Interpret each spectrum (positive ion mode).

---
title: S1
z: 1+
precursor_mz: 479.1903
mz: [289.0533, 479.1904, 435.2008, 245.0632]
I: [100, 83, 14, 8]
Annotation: Fragments: 435.2008 C21H32NaO8+, 289.0533 C9H14NaO9+, 245.0632 C8H14NaO7+. Likely formula C22H32O10 ([M+Na]+, ion C22H32NaO10+). It comes off at 343 s.
Chance of each structure for C22H32O10 [M+Na]+: CC1=CC(=O)CC(C)(C)C1C=CC(C)OC1OC(COC(=O)CC(=O)O)C(O)C(O)C1O (in silico) (0.16); CC(=O)C=CC1C(C)=CC(OC2OC(COC(=O)CC(=O)O)C(O)C(O)C2O)CC1(C)C (in silico) (0.03); other (0.81)

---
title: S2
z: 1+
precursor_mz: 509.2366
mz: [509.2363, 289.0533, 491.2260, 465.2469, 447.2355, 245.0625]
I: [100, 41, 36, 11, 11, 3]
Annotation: Main product ions: 491.2260 C24H36NaO9+, 465.2469 C23H38NaO8+, 289.0533 C9H14NaO9+. Likely formula C24H38O10 ([M+Na]+, ion C24H38NaO10+). It comes off at 343 s.

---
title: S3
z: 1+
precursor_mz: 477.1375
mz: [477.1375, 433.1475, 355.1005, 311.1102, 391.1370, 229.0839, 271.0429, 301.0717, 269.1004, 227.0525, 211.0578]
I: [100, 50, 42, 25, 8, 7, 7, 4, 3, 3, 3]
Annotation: Likely formula C21H26O11 ([M+Na]+, ion C21H26NaO11+). It comes off at 343 s.
Chance of each structure for C21H26O11 [M+Na]+: CC(=CCOC(=O)c1ccccc1)COC1OC(COC(=O)CC(=O)O)C(O)C(O)C1O (in silico) (0.15); other (0.85)

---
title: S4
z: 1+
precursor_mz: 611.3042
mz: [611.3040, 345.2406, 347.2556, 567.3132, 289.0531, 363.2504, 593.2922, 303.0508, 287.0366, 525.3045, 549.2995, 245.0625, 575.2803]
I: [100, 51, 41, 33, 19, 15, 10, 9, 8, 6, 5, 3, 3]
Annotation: Likely formula C29H48O12 ([M+Na]+, ion C29H48NaO12+). Class: Prenol lipids. It comes off at 343 s.

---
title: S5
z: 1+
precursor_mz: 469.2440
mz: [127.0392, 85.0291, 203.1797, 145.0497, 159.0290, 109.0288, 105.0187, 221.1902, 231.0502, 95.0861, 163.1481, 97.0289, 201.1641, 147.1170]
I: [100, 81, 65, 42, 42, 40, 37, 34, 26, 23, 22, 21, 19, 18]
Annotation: Fragment formulas: 203.1797 C15H23+, 127.0392 C6H7O3+, 85.0291 C4H5O2+. The ion is C24H37O9+. It comes off at 343 s.

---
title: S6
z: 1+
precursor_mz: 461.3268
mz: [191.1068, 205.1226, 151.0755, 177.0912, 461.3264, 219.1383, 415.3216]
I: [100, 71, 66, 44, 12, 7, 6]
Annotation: Assigned ions: 205.1226 C13H17O2+, 191.1068 C12H15O2+. The ion is C28H45O5+. It comes off at 343 s.

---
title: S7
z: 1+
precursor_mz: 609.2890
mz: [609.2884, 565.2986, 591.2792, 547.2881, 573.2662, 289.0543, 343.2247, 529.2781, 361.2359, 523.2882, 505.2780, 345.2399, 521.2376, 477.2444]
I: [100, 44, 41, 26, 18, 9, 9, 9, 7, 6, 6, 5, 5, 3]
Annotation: Likely formula C29H46O12 ([M+Na]+, ion C29H46NaO12+). It comes off at 343 s.

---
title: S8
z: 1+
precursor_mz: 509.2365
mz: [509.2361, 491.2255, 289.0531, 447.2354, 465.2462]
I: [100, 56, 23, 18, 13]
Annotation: Likely formula C24H38O10 ([M+Na]+, ion C24H38NaO10+). It comes off at 344 s.

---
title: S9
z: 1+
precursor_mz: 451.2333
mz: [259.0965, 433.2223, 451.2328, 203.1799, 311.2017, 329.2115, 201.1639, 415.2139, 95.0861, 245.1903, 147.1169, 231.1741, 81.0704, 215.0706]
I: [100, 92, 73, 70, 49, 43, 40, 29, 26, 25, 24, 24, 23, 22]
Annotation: Best ion formula, uncertain: C24H35O8+. It comes off at 344 s.

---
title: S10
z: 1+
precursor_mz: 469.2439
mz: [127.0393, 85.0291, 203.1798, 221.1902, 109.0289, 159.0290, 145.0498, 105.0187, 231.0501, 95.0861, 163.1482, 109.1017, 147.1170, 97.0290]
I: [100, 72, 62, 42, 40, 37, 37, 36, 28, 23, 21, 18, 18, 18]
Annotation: Main product ions: 203.1798 C15H23+, 127.0393 C6H7O3+, 85.0291 C4H5O2+. The ion is C24H37O9+. It comes off at 344 s.

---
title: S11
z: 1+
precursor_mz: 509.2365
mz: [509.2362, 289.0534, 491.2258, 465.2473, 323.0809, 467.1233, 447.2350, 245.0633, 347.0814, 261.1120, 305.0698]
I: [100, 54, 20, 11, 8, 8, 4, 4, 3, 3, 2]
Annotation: Fragment formulas: 491.2258 C24H36NaO9+, 465.2473 C23H38NaO8+, 289.0534 C9H14NaO9+. Likely formula C24H38O10 ([M+Na]+, ion C24H38NaO10+). It comes off at 345 s.

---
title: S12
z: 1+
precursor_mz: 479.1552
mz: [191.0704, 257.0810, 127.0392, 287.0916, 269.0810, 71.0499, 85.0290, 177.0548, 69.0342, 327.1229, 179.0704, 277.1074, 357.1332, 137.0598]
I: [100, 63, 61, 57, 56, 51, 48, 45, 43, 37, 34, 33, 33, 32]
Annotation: Best ion formula, uncertain: C23H27O11+. It comes off at 345 s.

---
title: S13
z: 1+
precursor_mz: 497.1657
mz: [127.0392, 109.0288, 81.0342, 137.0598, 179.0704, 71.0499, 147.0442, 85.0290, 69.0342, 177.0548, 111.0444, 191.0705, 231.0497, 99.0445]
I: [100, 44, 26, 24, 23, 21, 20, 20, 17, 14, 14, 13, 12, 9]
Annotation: The ion is C23H29O12+. It comes off at 345 s.

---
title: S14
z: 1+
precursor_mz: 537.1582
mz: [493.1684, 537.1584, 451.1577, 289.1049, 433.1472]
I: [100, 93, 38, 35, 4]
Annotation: Assigned ions: 493.1684 C22H30NaO11+, 451.1577 C20H28NaO10+, 433.1472 C20H26NaO9+, 289.1049 C14H18NaO5+. Likely formula C23H30O13 ([M+Na]+, ion C23H30NaO13+). It comes off at 345 s.

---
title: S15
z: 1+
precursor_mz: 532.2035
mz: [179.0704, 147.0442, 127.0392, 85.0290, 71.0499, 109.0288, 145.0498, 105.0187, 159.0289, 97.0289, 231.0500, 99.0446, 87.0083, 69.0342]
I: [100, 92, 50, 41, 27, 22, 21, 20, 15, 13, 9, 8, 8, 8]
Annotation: Likely formula C23H30O13 ([M+NH4]+, ion C23H34NO13+). It comes off at 345 s.

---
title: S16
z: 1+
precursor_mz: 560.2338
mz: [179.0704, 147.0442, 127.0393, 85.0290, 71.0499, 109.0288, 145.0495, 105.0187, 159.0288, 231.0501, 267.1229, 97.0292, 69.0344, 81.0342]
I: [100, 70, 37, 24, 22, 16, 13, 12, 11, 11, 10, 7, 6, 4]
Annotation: Main product ions: 179.0704 C10H11O3+, 147.0442 C9H7O2+. Likely formula C25H34O13 ([M+NH4]+, ion C25H38NO13+). It comes off at 346 s.

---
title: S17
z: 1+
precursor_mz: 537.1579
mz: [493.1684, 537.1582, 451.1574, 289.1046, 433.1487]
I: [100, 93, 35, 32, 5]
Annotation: Assigned ions: 493.1684 C22H30NaO11+, 451.1574 C20H28NaO10+, 289.1046 C14H18NaO5+. Likely formula C23H30O13 ([M+Na]+, ion C23H30NaO13+). It comes off at 347 s.

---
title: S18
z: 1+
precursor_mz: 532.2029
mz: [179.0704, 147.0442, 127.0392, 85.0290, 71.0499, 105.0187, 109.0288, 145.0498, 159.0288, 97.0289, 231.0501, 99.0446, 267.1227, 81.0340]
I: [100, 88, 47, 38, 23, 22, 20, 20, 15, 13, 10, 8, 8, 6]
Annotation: Likely formula C23H30O13 ([M+NH4]+, ion C23H34NO13+). It comes off at 347 s.

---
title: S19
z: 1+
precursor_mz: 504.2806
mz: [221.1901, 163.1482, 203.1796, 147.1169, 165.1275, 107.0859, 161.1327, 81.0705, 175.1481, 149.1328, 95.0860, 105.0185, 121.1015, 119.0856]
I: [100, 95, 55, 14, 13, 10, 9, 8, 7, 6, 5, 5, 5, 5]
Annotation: Main product ions: 221.1901 C15H25O+, 203.1796 C15H23+, 163.1482 C12H19+. Likely formula C24H38O10 ([M+NH4]+, ion C24H42NO10+). Class: Prenol lipids. It comes off at 347 s.

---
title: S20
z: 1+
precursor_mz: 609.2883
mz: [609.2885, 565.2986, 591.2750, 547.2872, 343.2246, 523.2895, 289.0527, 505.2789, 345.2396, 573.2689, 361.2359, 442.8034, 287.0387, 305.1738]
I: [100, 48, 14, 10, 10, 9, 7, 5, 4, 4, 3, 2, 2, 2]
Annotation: Peaks explained: 565.2986 C28H46NaO10+, 547.2872 C28H44NaO9+, 343.2246 C20H32NaO3+, 289.0527 C9H14NaO9+. Likely formula C29H46O12 ([M+Na]+, ion C29H46NaO12+). It comes off at 347 s.

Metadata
Species: Coreopsis lanceolata
Instrument: Orbitrap Fusion
Setting: botanical garden, adult live plants
Material: leaf
Project: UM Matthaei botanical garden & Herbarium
Tags: Plant peptides
